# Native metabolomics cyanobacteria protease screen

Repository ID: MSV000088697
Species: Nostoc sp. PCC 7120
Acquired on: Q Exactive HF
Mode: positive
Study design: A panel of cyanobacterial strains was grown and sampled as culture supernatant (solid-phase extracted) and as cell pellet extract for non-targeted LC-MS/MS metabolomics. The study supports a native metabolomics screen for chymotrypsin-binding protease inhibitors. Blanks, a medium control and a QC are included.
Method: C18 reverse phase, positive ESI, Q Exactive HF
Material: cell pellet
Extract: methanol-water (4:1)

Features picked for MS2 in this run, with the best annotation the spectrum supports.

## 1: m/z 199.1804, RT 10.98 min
72.0450	8	C3H6NO+
74.0970	100	C4H12N+
83.0860	8	C6H11+
100.0762	27	C5H10NO+
199.1804	24	C11H23N2O+ (precursor)
ID: C11H23N2O+; most likely C11H22N2O as [M+H]+. No structure assigned. (p = 0.96).
Structure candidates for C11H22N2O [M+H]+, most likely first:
3-cyclohexyl-1,1-diethylurea, CCN(CC)C(=O)NC1CCCCC1, p=20%
none of these, p=80%

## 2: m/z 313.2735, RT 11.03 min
55.0549	7	C4H7+
57.0342	30	C3H5O+
57.0705	100	C4H9+
67.0547	12	C5H7+
69.0704	16	C5H9+
71.0861	70	C5H11+
81.0704	23	C6H9+
83.0859	21	C6H11+
85.1016	42	C6H13+
89.0603	4
95.0859	37	C7H11+
97.1015	11	C7H13+
103.0758	4	C5H11O2+
109.1014	18	C8H13+
123.1171	7	C9H15+
257.2478	7	C16H33O2+
303.3174	9
313.2737	56	C19H37O3+ (precursor)
ID: Composition C19H37O3+; not identified further. Class: Glycerolipids. (p = 1.00)

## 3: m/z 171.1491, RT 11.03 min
55.0548	7	C4H7+
72.0450	75	C3H6NO+
83.0861	25	C6H11+
89.0714	100	C3H9N2O+
148.9764	7
171.1492	86	C9H19N2O+ (precursor)
ID: C9H19N2O+; most likely C9H18N2O as [M+H]+. No structure assigned. (p = 0.91).
Structure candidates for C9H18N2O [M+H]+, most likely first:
3-Cyclohexyl-1,1-dimethylurea, CN(C)C(=O)NC1CCCCC1, p=28%
none of these, p=72%

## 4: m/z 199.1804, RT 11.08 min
72.0451	6	C3H6NO+
74.0970	100	C4H12N+
83.0861	8	C6H11+
100.0761	26	C5H10NO+
199.1807	24	C11H23N2O+ (precursor)
ID: C11H23N2O+; most likely C11H22N2O as [M+H]+. No structure assigned. Class: Organic carbonic acids and derivatives. (p = 0.96).
Structure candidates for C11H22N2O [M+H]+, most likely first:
3-cyclohexyl-1,1-diethylurea, CCN(CC)C(=O)NC1CCCCC1, p=20%
none of these, p=80%

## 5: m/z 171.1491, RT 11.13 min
55.0549	7	C4H7+
72.0450	89	C3H6NO+
83.0861	28	C6H11+
89.0714	100	C3H9N2O+
148.9772	8
171.1492	94	C9H19N2O+ (precursor)
ID: C9H19N2O+; most likely C9H18N2O as [M+H]+. No structure assigned. (p = 0.91).
Structure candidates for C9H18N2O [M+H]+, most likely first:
3-Cyclohexyl-1,1-dimethylurea, CN(C)C(=O)NC1CCCCC1, p=28%
none of these, p=72%

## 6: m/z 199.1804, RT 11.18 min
72.0450	7	C3H6NO+
74.0970	100	C4H12N+
83.0859	6	C6H11+
100.0761	29	C5H10NO+
199.1806	24	C11H23N2O+ (precursor)
ID: C11H23N2O+; most likely C11H22N2O as [M+H]+. No structure assigned. Class: Organic carbonic acids and derivatives. (p = 0.96).
Structure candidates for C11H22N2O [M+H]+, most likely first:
3-cyclohexyl-1,1-diethylurea, CCN(CC)C(=O)NC1CCCCC1, p=20%
none of these, p=80%

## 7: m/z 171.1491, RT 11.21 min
55.0550	10	C4H7+
72.0450	84	C3H6NO+
83.0861	24	C6H11+
89.0715	100	C3H9N2O+
148.9775	7
171.1493	90	C9H19N2O+ (precursor)
ID: C9H19N2O+; most likely C9H18N2O as [M+H]+. No structure assigned. (p = 0.90).
Structure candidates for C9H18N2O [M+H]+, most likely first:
3-Cyclohexyl-1,1-dimethylurea, CN(C)C(=O)NC1CCCCC1, p=28%
none of these, p=72%

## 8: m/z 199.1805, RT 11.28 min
72.0450	6	C3H6NO+
74.0970	100	C4H12N+
83.0860	7	C6H11+
100.0760	30	C5H10NO+
199.1808	22	C11H23N2O+ (precursor)
ID: C11H23N2O+; most likely C11H22N2O as [M+H]+. No structure assigned. (p = 0.96).
Structure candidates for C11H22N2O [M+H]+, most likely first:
3-cyclohexyl-1,1-diethylurea, CCN(CC)C(=O)NC1CCCCC1, p=20%
none of these, p=80%

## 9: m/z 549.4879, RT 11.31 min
55.0550	43	C4H7+
57.0706	100	C4H9+
67.0548	58	C5H7+
69.0705	67	C5H9+
71.0862	80	C5H11+
72.9003	4
79.0547	17	C6H7+
81.0704	90	C6H9+
83.0861	73	C6H11+
85.1017	50	C6H13+
93.0703	19	C7H9+
95.0860	96	C7H11+
97.1016	43	C7H13+
99.0801	5	C6H11O+
99.1176	5	C7H15+
107.0860	16	C8H11+
109.1016	41	C8H13+
111.1176	11	C8H15+
121.1015	27	C9H13+
123.1169	20	C9H15+
135.1166	21	C10H15+
137.1331	8	C10H17+
146.9066	4
149.1322	6	C11H17+
163.1479	5	C12H19+
177.1640	5	C13H21+
219.2120	4	C16H27+
237.2192	8
549.4865	36	C35H65O4+ (precursor)
ID: C35H65O4+; most likely C35H66O5 as [M+H-H2O]+. No structure assigned. Class: Glycerolipids. (p = 0.97)

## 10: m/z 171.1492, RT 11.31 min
55.0549	9	C4H7+
72.0450	91	C3H6NO+
83.0861	24	C6H11+
89.0715	100	C3H9N2O+
148.9771	5
171.1493	89	C9H19N2O+ (precursor)
ID: C9H19N2O+; most likely C9H18N2O as [M+H]+. No structure assigned. (p = 0.91).
Structure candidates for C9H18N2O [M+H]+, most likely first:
3-Cyclohexyl-1,1-dimethylurea, CN(C)C(=O)NC1CCCCC1, p=28%
none of these, p=72%

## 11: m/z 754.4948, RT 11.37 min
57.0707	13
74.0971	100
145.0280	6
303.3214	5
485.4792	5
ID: No confident match or formula.

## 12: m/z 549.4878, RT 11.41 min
55.0550	41	C4H7+
57.0706	100	C4H9+
67.0549	59	C5H7+
69.0705	77	C5H9+
71.0862	78	C5H11+
79.0547	17	C6H7+
81.0704	97	C6H9+
83.0861	72	C6H11+
85.1018	49	C6H13+
93.0703	16	C7H9+
95.0860	98	C7H11+
97.1017	42	C7H13+
99.1173	5	C7H15+
107.0861	15	C8H11+
109.1016	42	C8H13+
111.1171	11	C8H15+
121.1015	31	C9H13+
123.1170	20	C9H15+
135.1168	21	C10H15+
137.1324	13	C10H17+
149.1325	9	C11H17+
151.1478	4	C11H19+
219.2103	5
237.2210	11
239.2364	9
549.4859	43	C35H65O4+ (precursor)
ID: C35H65O4+; most likely C35H66O5 as [M+H-H2O]+. No structure assigned. Class: Glycerolipids. (p = 0.97)
